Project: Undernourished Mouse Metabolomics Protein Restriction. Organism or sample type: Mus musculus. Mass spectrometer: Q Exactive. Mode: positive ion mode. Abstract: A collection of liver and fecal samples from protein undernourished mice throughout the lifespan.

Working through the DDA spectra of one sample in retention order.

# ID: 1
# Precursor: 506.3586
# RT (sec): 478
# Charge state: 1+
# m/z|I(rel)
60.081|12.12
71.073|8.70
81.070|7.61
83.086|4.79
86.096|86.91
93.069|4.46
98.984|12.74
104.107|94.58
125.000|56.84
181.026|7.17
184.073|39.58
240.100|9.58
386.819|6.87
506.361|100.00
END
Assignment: C26H53NO6P+; most likely C26H52NO6P as [M+H]+. No structure assigned. Likely class: Glycerophospholipids. Estimated probability 0.94.
Annotated peaks: 60.081 C3H10N+; 81.070 C6H9+; 83.086 C6H11+; 86.096 C5H12N+; 93.069 C7H9+; 98.984 H4O4P+; 104.107 C5H14NO+; 125.000 C2H6O4P+; 181.026 C5H10O5P+; 184.073 C5H15NO4P+; 240.100 C8H19NO5P+; 506.361 C26H53NO6P+ precursor

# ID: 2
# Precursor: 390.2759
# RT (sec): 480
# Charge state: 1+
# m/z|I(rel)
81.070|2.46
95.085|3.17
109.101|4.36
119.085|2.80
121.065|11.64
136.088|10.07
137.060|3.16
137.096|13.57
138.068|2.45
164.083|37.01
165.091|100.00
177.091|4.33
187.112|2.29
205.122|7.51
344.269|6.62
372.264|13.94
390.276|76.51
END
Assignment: Level 4: C22H35N3O3 | [M+H]+.
Annotated peaks: 109.101 C8H13+; 121.065 C8H9O+; 136.088 C9H12O+•; 137.096 C9H13O+; 164.083 C10H12O2+•; 165.091 C10H13O2+; 177.091 C11H13O2+; 205.122 C13H17O2+; 344.269 C21H34N3O+; 372.264 C22H34N3O2+; 390.276 C22H36N3O3+ precursor

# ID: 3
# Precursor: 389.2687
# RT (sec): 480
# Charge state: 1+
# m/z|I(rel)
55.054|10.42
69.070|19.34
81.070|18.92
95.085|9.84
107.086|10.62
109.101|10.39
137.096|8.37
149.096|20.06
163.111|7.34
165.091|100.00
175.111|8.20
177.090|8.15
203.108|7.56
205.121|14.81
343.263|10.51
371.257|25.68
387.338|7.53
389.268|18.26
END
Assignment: Composition C24H37O4+; not identified further. Estimated probability 1.00.
Annotated peaks: 55.054 C4H7+; 69.070 C5H9+; 81.070 C6H9+; 95.085 C7H11+; 107.086 C8H11+; 109.101 C8H13+; 137.096 C9H13O+; 149.096 C10H13O+; 163.111 C11H15O+; 165.091 C10H13O2+; 175.111 C12H15O+; 177.090 C11H13O2+; 205.121 C13H17O2+; 343.263 C23H35O2+; 371.257 C24H35O3+; 389.268 C24H37O4+ precursor

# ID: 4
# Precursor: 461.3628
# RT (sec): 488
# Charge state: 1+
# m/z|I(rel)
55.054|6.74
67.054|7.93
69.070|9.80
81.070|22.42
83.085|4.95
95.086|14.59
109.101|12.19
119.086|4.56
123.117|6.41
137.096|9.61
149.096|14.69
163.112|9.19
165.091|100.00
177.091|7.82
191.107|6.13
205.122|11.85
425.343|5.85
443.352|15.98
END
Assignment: Composition C29H49O4+; not identified further. Likely class: Prenol lipids. Estimated probability 1.00.
Annotated peaks: 55.054 C4H7+; 67.054 C5H7+; 69.070 C5H9+; 81.070 C6H9+; 83.085 C6H11+; 95.086 C7H11+; 109.101 C8H13+; 119.086 C9H11+; 123.117 C9H15+; 137.096 C9H13O+; 149.096 C10H13O+; 163.112 C11H15O+; 165.091 C10H13O2+; 177.091 C11H13O2+; 191.107 C12H15O2+; 205.122 C13H17O2+; 425.343 C29H45O2+; 443.352 C29H47O3+

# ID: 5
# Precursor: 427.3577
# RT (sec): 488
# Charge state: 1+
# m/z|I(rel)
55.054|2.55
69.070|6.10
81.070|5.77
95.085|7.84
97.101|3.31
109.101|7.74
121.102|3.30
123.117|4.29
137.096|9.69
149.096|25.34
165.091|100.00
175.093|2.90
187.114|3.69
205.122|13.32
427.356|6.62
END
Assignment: Composition C29H47O2+; not identified further. Likely class: Prenol lipids. Estimated probability 1.00.
Annotated peaks: 69.070 C5H9+; 81.070 C6H9+; 95.085 C7H11+; 109.101 C8H13+; 123.117 C9H15+; 137.096 C9H13O+; 149.096 C10H13O+; 165.091 C10H13O2+; 205.122 C13H17O2+; 427.356 C29H47O2+ precursor

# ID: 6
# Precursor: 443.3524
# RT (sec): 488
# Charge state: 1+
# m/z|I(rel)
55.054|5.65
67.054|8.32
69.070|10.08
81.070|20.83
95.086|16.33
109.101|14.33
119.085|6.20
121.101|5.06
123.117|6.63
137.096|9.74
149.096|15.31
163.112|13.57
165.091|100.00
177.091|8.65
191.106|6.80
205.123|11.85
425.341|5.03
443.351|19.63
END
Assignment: Composition C29H47O3+; not identified further. Likely class: Prenol lipids. Estimated probability 1.00.
Annotated peaks: 55.054 C4H7+; 67.054 C5H7+; 69.070 C5H9+; 81.070 C6H9+; 95.086 C7H11+; 109.101 C8H13+; 119.085 C9H11+; 121.101 C9H13+; 123.117 C9H15+; 137.096 C9H13O+; 149.096 C10H13O+; 163.112 C11H15O+; 165.091 C10H13O2+; 177.091 C11H13O2+; 191.106 C12H15O2+; 205.123 C13H17O2+; 425.341 C29H45O2+; 443.351 C29H47O3+ precursor

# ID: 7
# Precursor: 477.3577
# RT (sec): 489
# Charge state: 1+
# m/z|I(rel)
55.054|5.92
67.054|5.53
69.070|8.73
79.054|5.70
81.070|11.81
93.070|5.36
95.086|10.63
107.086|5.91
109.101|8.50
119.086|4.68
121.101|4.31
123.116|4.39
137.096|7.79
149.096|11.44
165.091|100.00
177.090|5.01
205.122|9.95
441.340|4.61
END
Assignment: Composition C29H49O5+; not identified further. Likely class: Prenol lipids. Estimated probability 1.00.
Annotated peaks: 55.054 C4H7+; 67.054 C5H7+; 69.070 C5H9+; 79.054 C6H7+; 81.070 C6H9+; 93.070 C7H9+; 95.086 C7H11+; 107.086 C8H11+; 109.101 C8H13+; 119.086 C9H11+; 121.101 C9H13+; 123.116 C9H15+; 137.096 C9H13O+; 149.096 C10H13O+; 165.091 C10H13O2+; 177.090 C11H13O2+; 205.122 C13H17O2+

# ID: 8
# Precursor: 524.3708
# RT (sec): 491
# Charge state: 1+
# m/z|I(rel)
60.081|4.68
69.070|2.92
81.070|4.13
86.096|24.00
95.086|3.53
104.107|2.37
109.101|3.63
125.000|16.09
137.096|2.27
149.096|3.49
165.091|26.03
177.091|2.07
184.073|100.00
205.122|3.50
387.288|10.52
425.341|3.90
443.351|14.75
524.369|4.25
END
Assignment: Level 3: LPC 18:0 | C26H54NO7P | [M+H]+. The spectrum gives chain length, not branching or attachment site.
Annotated peaks: 60.081 C3H10N+; 81.070 C6H9+; 86.096 C5H12N+; 125.000 C2H6O4P+; 165.091 C10H13O2+; 184.073 C5H15NO4P+; 387.288 C25H39O3+; 524.369 C26H55NO7P+ precursor

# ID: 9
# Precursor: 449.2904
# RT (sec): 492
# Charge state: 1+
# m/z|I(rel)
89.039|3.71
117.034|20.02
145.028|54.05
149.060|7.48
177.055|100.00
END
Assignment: C26H41O6+; most likely C26H40O6 as [M+H]+. No structure assigned. Likely class: Cinnamic acids and derivatives. Estimated probability 1.00.
Possible structures for C26H40O6 [M+H]+ (probability): 16-feruloyloxypalmitic acid, COc1cc(C=CC(=O)OCCCCCCCCCCCCCCCC(=O)O)ccc1O, p=0.48; COC(=O)CCCCCCCCCCCCCCOC(=O)C=Cc1ccc(O)c(OC)c1 (in silico), p=0.03; none of these, p=0.49
Annotated peaks: 117.034 C8H5O+; 145.028 C9H5O2+; 149.060 C9H9O2+; 177.055 C10H9O3+

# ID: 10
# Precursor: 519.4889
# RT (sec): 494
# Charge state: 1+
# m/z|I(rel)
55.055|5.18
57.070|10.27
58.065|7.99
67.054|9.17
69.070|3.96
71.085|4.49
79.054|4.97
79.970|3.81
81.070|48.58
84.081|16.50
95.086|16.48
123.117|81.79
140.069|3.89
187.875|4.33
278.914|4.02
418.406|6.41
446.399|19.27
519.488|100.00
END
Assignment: C33H63N2O2+; most likely C33H62N2O2 as [M+H]+. No structure assigned. Estimated probability 0.91.
Possible structures for C33H62N2O2 [M+H]+ (probability): CCCCCCCCCCCCCCCCCCCCC1CC(=O)N(C2CC(C)(C)NC(C)(C)C2)C1=O (in silico), p=0.19; CCCCCCCCCCC1(CCCCCCCCCC)CC(=O)N(C2CC(C)(C)NC(C)(C)C2)C1=O, p=0.05; none of these, p=0.76
Annotated peaks: 55.055 C4H7+; 57.070 C4H9+; 58.065 C3H8N+; 67.054 C5H7+; 69.070 C5H9+; 71.085 C5H11+; 79.054 C6H7+; 81.070 C6H9+; 84.081 C5H10N+; 95.086 C7H11+; 123.117 C9H15+; 446.399 C29H52NO2+; 519.488 C33H63N2O2+ precursor

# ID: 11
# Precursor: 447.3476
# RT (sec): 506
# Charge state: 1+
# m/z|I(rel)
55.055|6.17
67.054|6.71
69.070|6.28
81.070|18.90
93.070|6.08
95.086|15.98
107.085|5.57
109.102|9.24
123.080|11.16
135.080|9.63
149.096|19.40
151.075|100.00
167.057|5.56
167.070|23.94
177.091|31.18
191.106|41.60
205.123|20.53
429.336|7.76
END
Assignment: Composition C28H47O4+; not identified further. Likely class: Prenol lipids. Estimated probability 0.99.
Annotated peaks: 55.055 C4H7+; 67.054 C5H7+; 69.070 C5H9+; 81.070 C6H9+; 93.070 C7H9+; 95.086 C7H11+; 107.085 C8H11+; 109.102 C8H13+; 123.080 C8H11O+; 135.080 C9H11O+; 149.096 C10H13O+; 151.075 C9H11O2+; 167.070 C9H11O3+; 177.091 C11H13O2+; 191.106 C12H15O2+; 205.123 C13H17O2+; 429.336 C28H45O3+

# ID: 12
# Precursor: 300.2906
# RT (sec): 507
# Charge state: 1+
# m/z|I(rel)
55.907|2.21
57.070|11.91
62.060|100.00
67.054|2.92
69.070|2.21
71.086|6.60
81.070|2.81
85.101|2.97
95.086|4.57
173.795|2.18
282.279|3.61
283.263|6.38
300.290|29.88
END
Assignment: Neutral formula C18H37NO2 ([M+H]+); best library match Palmitoylethanolamide, SMILES CCCCCCCCCCCCCCCC(=O)NCCO. In shorthand, NAE 16:0. Branching and double-bond position are not determined by this spectrum. Compound class: Organic acids and derivatives / Carboximidic acids and derivatives.
Annotated peaks: 57.070 C4H9+; 62.060 C2H8NO+; 67.054 C5H7+; 69.070 C5H9+; 71.086 C5H11+; 81.070 C6H9+; 85.101 C6H13+; 95.086 C7H11+; 282.279 C18H36NO+; 283.263 C18H35O2+; 300.290 C18H38NO2+ precursor

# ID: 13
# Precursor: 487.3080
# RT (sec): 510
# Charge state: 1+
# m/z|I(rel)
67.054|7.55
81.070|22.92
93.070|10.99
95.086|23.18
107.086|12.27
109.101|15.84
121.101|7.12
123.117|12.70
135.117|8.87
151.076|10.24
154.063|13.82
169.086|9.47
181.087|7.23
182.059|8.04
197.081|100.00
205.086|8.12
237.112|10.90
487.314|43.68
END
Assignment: Composition C29H43O6+; not identified further. Likely class: Prenol lipids. Estimated probability 0.99.
Annotated peaks: 67.054 C5H7+; 81.070 C6H9+; 93.070 C7H9+; 95.086 C7H11+; 107.086 C8H11+; 109.101 C8H13+; 121.101 C9H13+; 123.117 C9H15+; 135.117 C10H15+; 151.076 C9H11O2+; 154.063 C8H10O3+•; 169.086 C9H13O3+; 181.087 C10H13O3+; 197.081 C10H13O4+; 205.086 C12H13O3+; 237.112 C13H17O4+

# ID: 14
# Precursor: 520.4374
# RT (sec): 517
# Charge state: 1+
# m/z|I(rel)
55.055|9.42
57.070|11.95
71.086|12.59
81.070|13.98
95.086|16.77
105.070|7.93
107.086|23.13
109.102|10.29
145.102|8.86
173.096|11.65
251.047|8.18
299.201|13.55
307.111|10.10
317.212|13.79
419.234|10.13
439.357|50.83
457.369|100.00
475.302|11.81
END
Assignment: C32H58NO4+; most likely C32H54O4 as [M+NH4]+. No structure assigned. Estimated probability 0.92.
Possible structures for C32H54O4 [M+NH4]+ (probability): diethyl 3,5-didecylbenzene-1,2-dicarboxylate, CCCCCCCCCCc1cc(CCCCCCCCCC)c(C(=O)OCC)c(C(=O)OCC)c1, p=0.14; none of these, p=0.86
Annotated peaks: 55.055 C4H7+; 57.070 C4H9+; 71.086 C5H11+; 81.070 C6H9+; 95.086 C7H11+; 105.070 C8H9+; 107.086 C8H11+; 109.102 C8H13+; 145.102 C11H13+; 173.096 C12H13O+; 439.357 C30H47O2+; 457.369 C30H49O3+

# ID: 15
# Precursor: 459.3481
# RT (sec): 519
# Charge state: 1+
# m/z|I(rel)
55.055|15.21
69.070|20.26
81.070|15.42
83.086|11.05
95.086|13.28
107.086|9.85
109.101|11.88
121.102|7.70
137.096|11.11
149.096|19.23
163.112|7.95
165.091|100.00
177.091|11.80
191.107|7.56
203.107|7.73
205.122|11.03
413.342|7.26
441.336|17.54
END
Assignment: Composition C29H47O4+; not identified further. Likely class: Prenol lipids. Estimated probability 1.00.
Annotated peaks: 55.055 C4H7+; 69.070 C5H9+; 81.070 C6H9+; 83.086 C6H11+; 95.086 C7H11+; 107.086 C8H11+; 109.101 C8H13+; 121.102 C9H13+; 137.096 C9H13O+; 149.096 C10H13O+; 163.112 C11H15O+; 165.091 C10H13O2+; 177.091 C11H13O2+; 191.107 C12H15O2+; 203.107 C13H15O2+; 205.122 C13H17O2+; 413.342 C28H45O2+; 441.336 C29H45O3+

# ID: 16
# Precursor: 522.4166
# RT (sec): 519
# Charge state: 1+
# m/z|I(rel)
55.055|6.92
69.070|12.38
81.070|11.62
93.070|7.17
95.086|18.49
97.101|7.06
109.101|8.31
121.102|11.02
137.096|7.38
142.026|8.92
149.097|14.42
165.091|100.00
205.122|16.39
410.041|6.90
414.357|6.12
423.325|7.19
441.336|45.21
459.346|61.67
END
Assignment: C31H56NO5+; most likely C31H52O5 as [M+NH4]+. No structure assigned. Likely class: Prenol lipids. Estimated probability 0.94.
Annotated peaks: 55.055 C4H7+; 69.070 C5H9+; 81.070 C6H9+; 93.070 C7H9+; 95.086 C7H11+; 97.101 C7H13+; 109.101 C8H13+; 121.102 C9H13+; 137.096 C9H13O+; 149.097 C10H13O+; 165.091 C10H13O2+; 205.122 C13H17O2+; 414.357 C24H48NO4+; 423.325 C29H43O2+; 441.336 C29H45O3+; 459.346 C29H47O4+

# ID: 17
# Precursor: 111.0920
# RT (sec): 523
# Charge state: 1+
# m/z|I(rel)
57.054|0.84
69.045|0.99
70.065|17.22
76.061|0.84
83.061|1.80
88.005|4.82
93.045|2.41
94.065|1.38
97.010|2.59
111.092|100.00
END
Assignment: Composition C6H11N2+; not identified further. Estimated probability 1.00.
Annotated peaks: 69.045 C3H5N2+; 70.065 C4H8N+; 83.061 C4H7N2+; 94.065 C6H8N+; 111.092 C6H11N2+ precursor

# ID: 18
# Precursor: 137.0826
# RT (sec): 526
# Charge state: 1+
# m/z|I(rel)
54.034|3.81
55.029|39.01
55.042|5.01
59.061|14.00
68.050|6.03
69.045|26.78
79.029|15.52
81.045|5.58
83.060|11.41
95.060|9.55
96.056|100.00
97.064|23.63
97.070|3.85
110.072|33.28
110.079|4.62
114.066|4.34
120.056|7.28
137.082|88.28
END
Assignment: Composition C6H9N4+; not identified further. Estimated probability 1.00.
Annotated peaks: 55.029 C2H3N2+; 59.061 C2H7N2+; 68.050 C4H6N+; 69.045 C3H5N2+; 79.029 C4H3N2+; 81.045 C4H5N2+; 83.060 C4H7N2+; 95.060 C5H7N2+; 96.056 C4H6N3+; 110.072 C5H8N3+; 120.056 C6H6N3+; 137.082 C6H9N4+ precursor

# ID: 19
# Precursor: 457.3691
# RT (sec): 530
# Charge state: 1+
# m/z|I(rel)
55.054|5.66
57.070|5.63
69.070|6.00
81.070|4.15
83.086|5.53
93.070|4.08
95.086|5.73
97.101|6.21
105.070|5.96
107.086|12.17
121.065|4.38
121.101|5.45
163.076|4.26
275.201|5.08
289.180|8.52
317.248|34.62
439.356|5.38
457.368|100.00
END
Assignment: Composition C30H49O3+; not identified further. Estimated probability 1.00.
Annotated peaks: 55.054 C4H7+; 57.070 C4H9+; 69.070 C5H9+; 81.070 C6H9+; 83.086 C6H11+; 93.070 C7H9+; 95.086 C7H11+; 97.101 C7H13+; 105.070 C8H9+; 107.086 C8H11+; 121.065 C8H9O+; 121.101 C9H13+; 163.076 C10H11O2+; 275.201 C18H27O2+; 289.180 C18H25O3+; 317.248 C21H33O2+; 439.356 C30H47O2+; 457.368 C30H49O3+ precursor

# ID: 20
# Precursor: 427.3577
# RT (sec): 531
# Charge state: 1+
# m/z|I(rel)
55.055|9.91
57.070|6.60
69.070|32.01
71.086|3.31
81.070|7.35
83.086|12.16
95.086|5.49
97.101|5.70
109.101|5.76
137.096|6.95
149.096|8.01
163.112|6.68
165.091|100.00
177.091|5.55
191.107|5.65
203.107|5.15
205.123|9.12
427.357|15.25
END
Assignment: Composition C29H47O2+; not identified further. Likely class: Prenol lipids. Estimated probability 0.99.
Annotated peaks: 55.055 C4H7+; 57.070 C4H9+; 69.070 C5H9+; 81.070 C6H9+; 83.086 C6H11+; 95.086 C7H11+; 97.101 C7H13+; 109.101 C8H13+; 137.096 C9H13O+; 149.096 C10H13O+; 163.112 C11H15O+; 165.091 C10H13O2+; 177.091 C11H13O2+; 191.107 C12H15O2+; 203.107 C13H15O2+; 205.123 C13H17O2+; 427.357 C29H47O2+ precursor

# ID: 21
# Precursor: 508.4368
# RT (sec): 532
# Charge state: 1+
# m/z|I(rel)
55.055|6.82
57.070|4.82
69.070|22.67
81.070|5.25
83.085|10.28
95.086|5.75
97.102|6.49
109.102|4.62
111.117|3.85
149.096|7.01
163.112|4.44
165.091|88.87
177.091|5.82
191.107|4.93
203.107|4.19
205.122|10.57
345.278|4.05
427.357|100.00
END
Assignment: Composition C31H58NO4+; not identified further. Likely class: Prenol lipids. Estimated probability 1.00.
Annotated peaks: 55.055 C4H7+; 57.070 C4H9+; 69.070 C5H9+; 81.070 C6H9+; 83.085 C6H11+; 95.086 C7H11+; 97.102 C7H13+; 109.102 C8H13+; 149.096 C10H13O+; 163.112 C11H15O+; 165.091 C10H13O2+; 177.091 C11H13O2+; 191.107 C12H15O2+; 203.107 C13H15O2+; 205.122 C13H17O2+; 427.357 C29H47O2+

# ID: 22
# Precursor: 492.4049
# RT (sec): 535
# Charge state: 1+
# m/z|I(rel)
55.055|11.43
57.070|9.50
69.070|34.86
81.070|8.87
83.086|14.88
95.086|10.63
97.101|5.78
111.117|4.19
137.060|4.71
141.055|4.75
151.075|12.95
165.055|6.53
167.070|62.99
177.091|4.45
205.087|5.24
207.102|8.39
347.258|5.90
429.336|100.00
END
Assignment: C30H54NO4+; most likely C30H50O4 as [M+NH4]+. No structure assigned. Estimated probability 0.76.
Annotated peaks: 55.055 C4H7+; 57.070 C4H9+; 69.070 C5H9+; 81.070 C6H9+; 83.086 C6H11+; 95.086 C7H11+; 97.101 C7H13+; 111.117 C8H15+; 137.060 C8H9O2+; 141.055 C7H9O3+; 151.075 C9H11O2+; 165.055 C9H9O3+; 167.070 C9H11O3+; 177.091 C11H13O2+; 205.087 C12H13O3+; 207.102 C12H15O3+; 347.258 C22H35O3+; 429.336 C28H45O3+

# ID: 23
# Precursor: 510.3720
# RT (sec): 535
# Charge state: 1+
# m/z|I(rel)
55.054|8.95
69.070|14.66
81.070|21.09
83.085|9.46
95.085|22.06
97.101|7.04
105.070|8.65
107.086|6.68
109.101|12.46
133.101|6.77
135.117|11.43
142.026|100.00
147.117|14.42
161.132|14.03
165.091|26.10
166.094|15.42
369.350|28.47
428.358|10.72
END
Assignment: [M+H]+ of C29H52NO4P; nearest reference O(CCN)P(=O)(O)OC1CCC2(C)C(=CCC3C2CCC2(C)C(C(C)CCCC(C)C)CCC32)C1, or a close isomer.
Annotated peaks: 69.070 C5H9+; 81.070 C6H9+; 83.085 C6H11+; 95.085 C7H11+; 97.101 C7H13+; 105.070 C8H9+; 107.086 C8H11+; 109.101 C8H13+; 133.101 C10H13+; 135.117 C10H15+; 142.026 C2H9NO4P+; 147.117 C11H15+; 161.132 C12H17+

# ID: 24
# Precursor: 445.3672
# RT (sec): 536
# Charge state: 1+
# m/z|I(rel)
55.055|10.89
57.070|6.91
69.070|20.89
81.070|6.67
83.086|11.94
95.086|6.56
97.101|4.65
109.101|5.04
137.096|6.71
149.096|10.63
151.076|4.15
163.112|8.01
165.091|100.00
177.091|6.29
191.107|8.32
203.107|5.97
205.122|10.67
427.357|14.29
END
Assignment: Composition C29H49O3+; not identified further. Likely class: Prenol lipids. Estimated probability 1.00.
Annotated peaks: 55.055 C4H7+; 57.070 C4H9+; 69.070 C5H9+; 81.070 C6H9+; 83.086 C6H11+; 95.086 C7H11+; 97.101 C7H13+; 109.101 C8H13+; 137.096 C9H13O+; 149.096 C10H13O+; 151.076 C9H11O2+; 163.112 C11H15O+; 165.091 C10H13O2+; 177.091 C11H13O2+; 191.107 C12H15O2+; 203.107 C13H15O2+; 205.122 C13H17O2+; 427.357 C29H47O2+

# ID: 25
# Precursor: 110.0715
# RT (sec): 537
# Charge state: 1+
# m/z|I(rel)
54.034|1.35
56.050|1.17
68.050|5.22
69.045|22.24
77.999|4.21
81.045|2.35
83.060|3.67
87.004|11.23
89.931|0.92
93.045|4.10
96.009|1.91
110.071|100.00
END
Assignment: Composition C5H8N3+; not identified further. Estimated probability 1.00.
Annotated peaks: 54.034 C3H4N+; 56.050 C3H6N+; 68.050 C4H6N+; 69.045 C3H5N2+; 81.045 C4H5N2+; 83.060 C4H7N2+; 93.045 C5H5N2+; 110.071 C5H8N3+ precursor

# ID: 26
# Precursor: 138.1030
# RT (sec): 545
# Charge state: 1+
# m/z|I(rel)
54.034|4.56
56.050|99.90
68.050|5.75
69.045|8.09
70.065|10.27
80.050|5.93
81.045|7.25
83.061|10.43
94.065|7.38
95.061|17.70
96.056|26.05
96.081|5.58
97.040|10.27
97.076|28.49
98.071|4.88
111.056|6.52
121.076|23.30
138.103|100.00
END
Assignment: Composition C7H12N3+; not identified further. Estimated probability 1.00.
Annotated peaks: 54.034 C3H4N+; 56.050 C3H6N+; 68.050 C4H6N+; 69.045 C3H5N2+; 70.065 C4H8N+; 80.050 C5H6N+; 81.045 C4H5N2+; 83.061 C4H7N2+; 94.065 C6H8N+; 95.061 C5H7N2+; 96.056 C4H6N3+; 96.081 C6H10N+; 97.076 C5H9N2+; 98.071 C4H8N3+; 121.076 C7H9N2+; 138.103 C7H12N3+ precursor

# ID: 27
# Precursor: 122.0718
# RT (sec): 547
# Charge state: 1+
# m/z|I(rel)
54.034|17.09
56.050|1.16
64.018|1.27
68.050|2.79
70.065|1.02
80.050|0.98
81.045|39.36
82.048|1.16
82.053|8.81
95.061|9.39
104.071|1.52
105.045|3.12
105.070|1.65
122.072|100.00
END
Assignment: Composition C6H8N3+; not identified further. Estimated probability 1.00.
Annotated peaks: 54.034 C3H4N+; 68.050 C4H6N+; 81.045 C4H5N2+; 95.061 C5H7N2+; 105.045 C6H5N2+; 122.072 C6H8N3+ precursor

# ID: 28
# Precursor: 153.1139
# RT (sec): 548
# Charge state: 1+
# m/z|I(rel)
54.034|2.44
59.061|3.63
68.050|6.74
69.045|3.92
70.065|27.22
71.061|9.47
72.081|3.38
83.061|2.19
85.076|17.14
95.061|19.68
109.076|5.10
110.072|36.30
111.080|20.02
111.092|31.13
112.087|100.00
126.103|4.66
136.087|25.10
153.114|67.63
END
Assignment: Composition C7H13N4+; not identified further. Estimated probability 1.00.
Annotated peaks: 68.050 C4H6N+; 70.065 C4H8N+; 71.061 C3H7N2+; 85.076 C4H9N2+; 95.061 C5H7N2+; 109.076 C6H9N2+; 110.072 C5H8N3+; 111.092 C6H11N2+; 112.087 C5H10N3+; 126.103 C6H12N3+; 136.087 C7H10N3+; 153.114 C7H13N4+ precursor

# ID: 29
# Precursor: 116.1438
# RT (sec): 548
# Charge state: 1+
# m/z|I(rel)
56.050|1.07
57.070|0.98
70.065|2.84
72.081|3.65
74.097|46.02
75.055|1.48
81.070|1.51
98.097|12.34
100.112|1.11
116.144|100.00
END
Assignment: C7H18N+; most likely C7H17N as [M+H]+. No structure assigned. Likely class: Organonitrogen compounds. Estimated probability 0.99.
Possible structures for C7H17N [M+H]+ (probability): N,N-diethylpropan-2-amine, CCN(CC)C(C)C, p=0.10; CCCN(CC)CC, p=0.06; none of these, p=0.84
Annotated peaks: 72.081 C4H10N+; 74.097 C4H12N+; 116.144 C7H18N+ precursor
